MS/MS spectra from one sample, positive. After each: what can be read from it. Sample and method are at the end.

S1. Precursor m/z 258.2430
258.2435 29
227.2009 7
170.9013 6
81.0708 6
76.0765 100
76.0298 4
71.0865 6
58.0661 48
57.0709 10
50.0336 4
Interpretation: Likely formula C15H31NO2 ([M+H]+, ion C15H32NO2+). RT 1944 s.
Peak formulas, by exact mass: 57.0709 C4H9+; 58.0661 C3H8N+; 71.0865 C5H11+; 76.0765 C3H10NO+; 81.0708 C6H9+; 227.2009 C14H27O2+ loss of CH5N; 258.2435 precursor
Structure candidates for C15H31NO2 [M+H]+, most likely first: Lauric isopropanolamide, CCCCCCCCCCCC(=O)NCC(C)O: 0.30; N-(3-hydroxypropyl)dodecanamide, CCCCCCCCCCCC(=O)NCCCO: 0.03; other: 0.67

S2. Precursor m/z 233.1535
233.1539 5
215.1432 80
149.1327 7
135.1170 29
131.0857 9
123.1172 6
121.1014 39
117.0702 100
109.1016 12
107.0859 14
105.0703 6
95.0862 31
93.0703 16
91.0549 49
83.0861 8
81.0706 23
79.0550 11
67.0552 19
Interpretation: The ion is C15H21O2+. RT 1978 s.
Peak formulas, by exact mass: 67.0552 C5H7+; 79.0550 C6H7+; 81.0706 C6H9+; 83.0861 C6H11+; 91.0549 C7H7+; 93.0703 C7H9+; 95.0862 C7H11+; 105.0703 C8H9+; 107.0859 C8H11+; 109.1016 C8H13+; 117.0702 C9H9+; 121.1014 C9H13+; 123.1172 C9H15+; 131.0857 C10H11+; 135.1170 C10H15+ loss of C5H6O2; 149.1327 C11H17+ loss of C4H4O2; 215.1432 C15H19O+ loss of H2O; 233.1539 precursor

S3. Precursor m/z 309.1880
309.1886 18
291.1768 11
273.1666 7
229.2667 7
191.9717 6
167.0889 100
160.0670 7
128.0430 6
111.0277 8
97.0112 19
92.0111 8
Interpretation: Not annotated. RT 1976 s.

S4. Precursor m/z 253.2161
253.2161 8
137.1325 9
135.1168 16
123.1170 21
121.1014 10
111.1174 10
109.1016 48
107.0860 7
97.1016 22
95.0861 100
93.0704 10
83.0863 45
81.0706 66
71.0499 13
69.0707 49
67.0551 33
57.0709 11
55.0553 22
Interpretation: The ion is C16H29O2+. Likely class: Fatty Acyls. RT 1965 s.
Peak formulas, by exact mass: 55.0553 C4H7+; 57.0709 C4H9+; 67.0551 C5H7+; 69.0707 C5H9+; 71.0499 C4H7O+; 81.0706 C6H9+; 83.0863 C6H11+; 93.0704 C7H9+; 95.0861 C7H11+; 97.1016 C7H13+; 107.0860 C8H11+; 109.1016 C8H13+; 111.1174 C8H15+; 121.1014 C9H13+; 123.1170 C9H15+; 135.1168 C10H15+; 137.1325 C10H17+; 253.2161 precursor

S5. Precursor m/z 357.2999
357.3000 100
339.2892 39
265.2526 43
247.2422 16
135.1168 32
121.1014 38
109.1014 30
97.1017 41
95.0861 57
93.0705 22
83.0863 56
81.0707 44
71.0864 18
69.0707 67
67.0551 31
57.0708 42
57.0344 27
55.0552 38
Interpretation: [M+H]+ of MG 18:1, C21H40O4. RT 1989 s.
Peak formulas, by exact mass: 55.0552 C4H7+; 57.0344 C3H5O+; 57.0708 C4H9+; 67.0551 C5H7+; 69.0707 C5H9+; 71.0864 C5H11+; 81.0707 C6H9+; 83.0863 C6H11+; 93.0705 C7H9+; 95.0861 C7H11+; 97.1017 C7H13+; 109.1014 C8H13+; 121.1014 C9H13+; 135.1168 C10H15+; 247.2422 C18H31+; 357.3000 precursor

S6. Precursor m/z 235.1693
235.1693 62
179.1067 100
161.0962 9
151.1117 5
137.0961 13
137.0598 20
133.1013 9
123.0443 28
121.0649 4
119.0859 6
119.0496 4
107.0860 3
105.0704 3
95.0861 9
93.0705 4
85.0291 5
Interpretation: The ion is C15H23O2+. RT 1936 s.
Peak formulas, by exact mass: 85.0291 C4H5O2+; 93.0705 C7H9+; 95.0861 C7H11+; 119.0859 C9H11+; 123.0443 C7H7O2+; 133.1013 C10H13+; 137.0598 C8H9O2+ loss of C7H14; 137.0961 C9H13O+ loss of C6H10O; 151.1117 C10H15O+ loss of C5H8O; 161.0962 C11H13O+ loss of C4H10O; 179.1067 C11H15O2+ loss of C4H8; 235.1693 precursor

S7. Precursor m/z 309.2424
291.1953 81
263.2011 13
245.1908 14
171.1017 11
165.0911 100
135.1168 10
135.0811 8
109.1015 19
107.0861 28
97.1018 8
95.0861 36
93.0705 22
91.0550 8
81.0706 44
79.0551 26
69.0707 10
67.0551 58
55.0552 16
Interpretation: The ion is C19H33O3+. RT 1936 s.
Peak formulas, by exact mass: 55.0552 C4H7+; 67.0551 C5H7+; 69.0707 C5H9+; 79.0551 C6H7+; 81.0706 C6H9+; 91.0550 C7H7+; 93.0705 C7H9+; 95.0861 C7H11+; 97.1018 C7H13+; 107.0861 C8H11+; 109.1015 C8H13+; 135.0811 C9H11O+; 135.1168 C10H15+; 165.0911 C10H13O2+; 171.1017 C9H15O3+; 245.1908 C17H25O+ loss of C2H8O2; 263.2011 C17H27O2+ loss of C2H6O

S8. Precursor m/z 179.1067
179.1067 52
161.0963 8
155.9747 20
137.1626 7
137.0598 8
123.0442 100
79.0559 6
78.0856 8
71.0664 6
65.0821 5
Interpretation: The ion is C11H15O2+. RT 1932 s.
Peak formulas, by exact mass: 123.0442 C7H7O2+ loss of C4H8; 137.0598 C8H9O2+ loss of C3H6; 161.0963 C11H13O+ loss of H2O; 179.1067 precursor

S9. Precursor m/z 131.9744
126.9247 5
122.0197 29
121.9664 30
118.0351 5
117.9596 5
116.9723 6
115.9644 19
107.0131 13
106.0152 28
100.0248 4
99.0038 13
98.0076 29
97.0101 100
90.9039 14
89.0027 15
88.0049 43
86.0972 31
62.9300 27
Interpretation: Not annotated. RT 1929 s.

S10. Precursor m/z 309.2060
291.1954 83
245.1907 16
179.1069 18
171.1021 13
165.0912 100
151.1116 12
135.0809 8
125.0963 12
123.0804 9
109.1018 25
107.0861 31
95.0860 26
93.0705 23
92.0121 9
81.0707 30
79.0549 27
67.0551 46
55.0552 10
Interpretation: Likely formula C18H28O4 ([M+H]+, ion C18H29O4+). RT 1935 s.
Peak formulas, by exact mass: 55.0552 C4H7+; 67.0551 C5H7+; 79.0549 C6H7+; 81.0707 C6H9+; 93.0705 C7H9+; 95.0860 C7H11+; 107.0861 C8H11+; 109.1018 C8H13+; 123.0804 C8H11O+; 125.0963 C8H13O+; 135.0809 C9H11O+; 151.1116 C10H15O+; 165.0912 C10H13O2+; 171.1021 C9H15O3+; 179.1069 C11H15O2+; 245.1907 C17H25O+ loss of CH2O2 + H2O

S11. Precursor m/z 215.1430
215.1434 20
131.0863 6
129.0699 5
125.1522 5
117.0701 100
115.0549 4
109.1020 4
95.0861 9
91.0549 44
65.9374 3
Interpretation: The ion is C15H19O+. RT 1977 s.
Peak formulas, by exact mass: 91.0549 C7H7+; 95.0861 C7H11+; 109.1020 C8H13+; 115.0549 C9H7+; 117.0701 C9H9+ loss of C6H10O; 129.0699 C10H9+ loss of C5H10O; 131.0863 C10H11+ loss of C5H8O; 215.1434 precursor

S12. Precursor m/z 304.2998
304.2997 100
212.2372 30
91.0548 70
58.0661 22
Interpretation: Benzododecinium, CCCCCCCCCCCC[N+](C)(C)Cc1ccccc1 or a close isomer (C21H38N, [M]+). Likely class: Benzene and substituted derivatives. RT 1974 s.
Peak formulas, by exact mass: 58.0661 C3H8N+; 91.0548 C7H7+; 212.2372 C14H30N+ loss of C7H8; 304.2997 precursor
Structure candidates for C21H38N [M]+, most likely first: Benzododecinium, CCCCCCCCCCCC[N+](C)(C)Cc1ccccc1: 0.97; other: 0.03

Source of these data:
Acquired on: Q Exactive
Method: iterative inclusion list acquisition
Material: sewage sludge
Title: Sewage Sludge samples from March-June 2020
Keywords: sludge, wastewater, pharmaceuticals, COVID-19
